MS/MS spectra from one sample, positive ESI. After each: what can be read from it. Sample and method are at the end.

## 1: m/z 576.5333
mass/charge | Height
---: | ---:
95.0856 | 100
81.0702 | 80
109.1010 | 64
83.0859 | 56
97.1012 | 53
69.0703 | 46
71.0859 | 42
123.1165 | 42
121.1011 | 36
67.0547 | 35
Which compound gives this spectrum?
Composition C37H70NO3+; not identified further. (p = 0.94). tR 8.7 min.
Peaks: 67.0547: C5H7+; 69.0703: C5H9+; 71.0859: C5H11+; 81.0702: C6H9+; 83.0859: C6H11+; 95.0856: C7H11+; 97.1012: C7H13+; 109.1010: C8H13+

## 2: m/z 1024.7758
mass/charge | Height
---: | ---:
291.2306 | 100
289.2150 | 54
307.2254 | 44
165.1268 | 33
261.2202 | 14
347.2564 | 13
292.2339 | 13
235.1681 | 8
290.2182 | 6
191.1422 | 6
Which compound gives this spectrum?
Unassigned. tR 8.3 min.

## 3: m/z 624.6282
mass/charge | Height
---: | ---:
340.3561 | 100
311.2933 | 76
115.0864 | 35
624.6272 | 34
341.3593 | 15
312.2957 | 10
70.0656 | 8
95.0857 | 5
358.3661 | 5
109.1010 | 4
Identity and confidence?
Composition C40H82NO3+; not identified further. (p = 0.95). tR 9.3 min.
Peaks: 95.0857: C7H11+; 311.2933: C20H39O2+; 340.3561: C22H46NO+; 358.3661: C22H48NO2+; 624.6272: C40H82NO3+ (precursor)

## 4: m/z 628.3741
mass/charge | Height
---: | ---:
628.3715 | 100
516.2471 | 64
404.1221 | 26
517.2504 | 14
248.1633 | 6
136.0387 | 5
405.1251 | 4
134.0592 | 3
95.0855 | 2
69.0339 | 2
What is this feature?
Best structure, with high confidence: Bemotrizinol, CCCCC(CC)COc1ccc(-c2nc(-c3ccc(OC)cc3)nc(-c3ccc(OCC(CC)CCCC)cc3O)n2)c(O)c1 (C38H49N3O5, [M+H]+). Class: Phenol ethers. (p = 0.91). tR 9.2 min.
Peaks: 134.0592: C8H8NO+; 136.0387: C7H6NO2+; 248.1633: C15H22NO2+; 404.1221: C22H18N3O5+; 516.2471: C30H34N3O5+; 628.3715: C38H50N3O5+ (precursor)
Candidates for C38H49N3O5 [M+H]+, with the chance of each: Bemotrizinol, CCCCC(CC)COc1ccc(-c2nc(-c3ccc(OC)cc3)nc(-c3ccc(OCC(CC)CCCC)cc3O)n2)c(O)c1 (0.91); other (0.09)

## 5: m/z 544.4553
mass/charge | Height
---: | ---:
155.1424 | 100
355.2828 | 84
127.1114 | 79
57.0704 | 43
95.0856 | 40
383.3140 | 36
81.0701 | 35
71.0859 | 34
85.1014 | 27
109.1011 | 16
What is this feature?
Likely formula C31H58O6 ([M+NH4]+, ion C31H62NO6+). Class: Glycerolipids. (p = 0.97). tR 7.8 min.
Peaks: 57.0704: C4H9+; 71.0859: C5H11+; 81.0701: C6H9+; 85.1014: C6H13+; 95.0856: C7H11+; 109.1011: C8H13+; 127.1114: C8H15O+; 155.1424: C10H19O+; 355.2828: C21H39O4+; 383.3140: C23H43O4+

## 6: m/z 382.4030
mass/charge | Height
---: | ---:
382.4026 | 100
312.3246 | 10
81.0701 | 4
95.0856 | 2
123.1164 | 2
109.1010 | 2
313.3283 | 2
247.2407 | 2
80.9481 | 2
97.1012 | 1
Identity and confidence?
Likely formula C25H51NO ([M+H]+, ion C25H52NO+). (p = 0.93). tR 7.6 min.
Peaks: 81.0701: C6H9+; 95.0856: C7H11+; 97.1012: C7H13+; 109.1010: C8H13+; 312.3246: C20H42NO+ loss of C5H10; 382.4026: C25H52NO+ (precursor)
Candidates for C25H51NO [M+H]+, with the chance of each: amylamine-C20:0, CCCCCCCCCCCCCCCCCCCC(=O)NCCCCC (0.08); CCCCCCCCCCCCCCCCCCCC(=O)NCCC(C)C (in silico) (0.05); CCCCCCCCCCCCCCCCCCCC(=O)NCC(C)CC (in silico) (0.03); other (0.84)

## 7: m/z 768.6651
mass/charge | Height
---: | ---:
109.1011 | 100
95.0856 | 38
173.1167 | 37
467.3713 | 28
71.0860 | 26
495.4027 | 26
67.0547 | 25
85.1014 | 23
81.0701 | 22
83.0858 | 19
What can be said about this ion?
Lipid: DGTS 36:0 (C46H89NO7, [M+H]+). tR 9.3 min.
Peaks: 67.0547: C5H7+; 71.0860: C5H11+; 81.0701: C6H9+; 83.0858: C6H11+; 85.1014: C6H13+; 95.0856: C7H11+; 109.1011: C8H13+; 173.1167: C9H17O3+; 467.3713: C28H51O5+; 495.4027: C30H55O5+

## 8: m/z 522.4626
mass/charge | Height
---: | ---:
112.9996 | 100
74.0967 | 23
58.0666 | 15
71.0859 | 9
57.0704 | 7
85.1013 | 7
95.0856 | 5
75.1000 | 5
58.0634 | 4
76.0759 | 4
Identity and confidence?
The ion is best explained as C29H65NO4P+. tR 7.9 min.
Peaks: 57.0704: C4H9+; 71.0859: C5H11+; 74.0967: C4H12N+; 76.0759: C3H10NO+; 85.1013: C6H13+; 95.0856: C7H11+; 112.9996: CH6O4P+

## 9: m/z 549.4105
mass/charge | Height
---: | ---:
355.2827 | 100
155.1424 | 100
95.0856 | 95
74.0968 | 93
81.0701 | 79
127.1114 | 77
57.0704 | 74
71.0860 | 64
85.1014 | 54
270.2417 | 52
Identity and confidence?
Tentative composition C31H58NaO6+. tR 7.8 min.
Peaks: 57.0704: C4H9+; 71.0860: C5H11+; 81.0701: C6H9+; 85.1014: C6H13+; 95.0856: C7H11+; 127.1114: C8H15O+; 155.1424: C10H19O+

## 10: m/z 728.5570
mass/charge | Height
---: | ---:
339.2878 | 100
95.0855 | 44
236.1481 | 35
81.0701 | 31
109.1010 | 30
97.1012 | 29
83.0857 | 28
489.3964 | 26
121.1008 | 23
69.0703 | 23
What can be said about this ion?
Composition C41H79NO7P+; not identified further. Class: Glycerophospholipids. (p = 1.00). tR 8.5 min.
Peaks: 69.0703: C5H9+; 81.0701: C6H9+; 83.0857: C6H11+; 95.0855: C7H11+; 97.1012: C7H13+; 109.1010: C8H13+; 339.2878: C21H39O3+

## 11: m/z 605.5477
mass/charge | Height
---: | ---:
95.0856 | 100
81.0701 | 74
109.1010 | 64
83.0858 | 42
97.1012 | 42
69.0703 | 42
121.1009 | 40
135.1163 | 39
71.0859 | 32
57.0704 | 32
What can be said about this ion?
Likely formula C39H74O5 ([M+H-H2O]+, ion C39H73O4+). Class: Glycerolipids. (p = 0.93). tR 8.3 min.
Peaks: 57.0704: C4H9+; 69.0703: C5H9+; 71.0859: C5H11+; 81.0701: C6H9+; 83.0858: C6H11+; 95.0856: C7H11+; 97.1012: C7H13+; 109.1010: C8H13+; 135.1163: C10H15+

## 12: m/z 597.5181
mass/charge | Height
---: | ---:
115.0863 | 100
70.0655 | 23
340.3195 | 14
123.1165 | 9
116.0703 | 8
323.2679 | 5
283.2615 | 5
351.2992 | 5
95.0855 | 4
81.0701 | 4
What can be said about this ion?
Likely formula C35H68N2O5 ([M+H]+, ion C35H69N2O5+). Class: Carboxylic acids and derivatives. (p = 0.96). tR 7.7 min.
Peaks: 70.0655: C4H8N+; 95.0855: C7H11+; 115.0863: C5H11N2O+; 116.0703: C5H10NO2+; 283.2615: C18H35O2+; 323.2679: C19H35N2O2+; 340.3195: C21H42NO2+; 351.2992: C21H39N2O2+
Candidates for C35H68N2O5 [M+H]+, with the chance of each: CCCCCCCCCCCCCCCC(=O)OC(CCCCCC)CCCCCCC(=O)NC(CCCN)C(=O)O (0.14); CCCCCCCCCCCCCC(=O)OC(CCCCCCCCCCCCC)CC(=O)NC(CCCN)C(=O)O (in silico) (0.07); 5-amino-2-(9-decanoyloxyicosanoylamino)pentanoic acid, CCCCCCCCCCCC(CCCCCCCC(=O)NC(CCCN)C(=O)O)OC(=O)CCCCCCCCC (0.05); other (0.74)

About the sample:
Source: Mus musculus
Instrument: Q Exactive Plus
Treatment: imidacloprid
Material: cells
Strain: Neuro-2a
Dataset: Integrated non-targeted lipidomics and metabolomics analyses for fluctuations of neonicotinoids imidacloprid and acetamiprid on Neuro-2a cells
Keywords: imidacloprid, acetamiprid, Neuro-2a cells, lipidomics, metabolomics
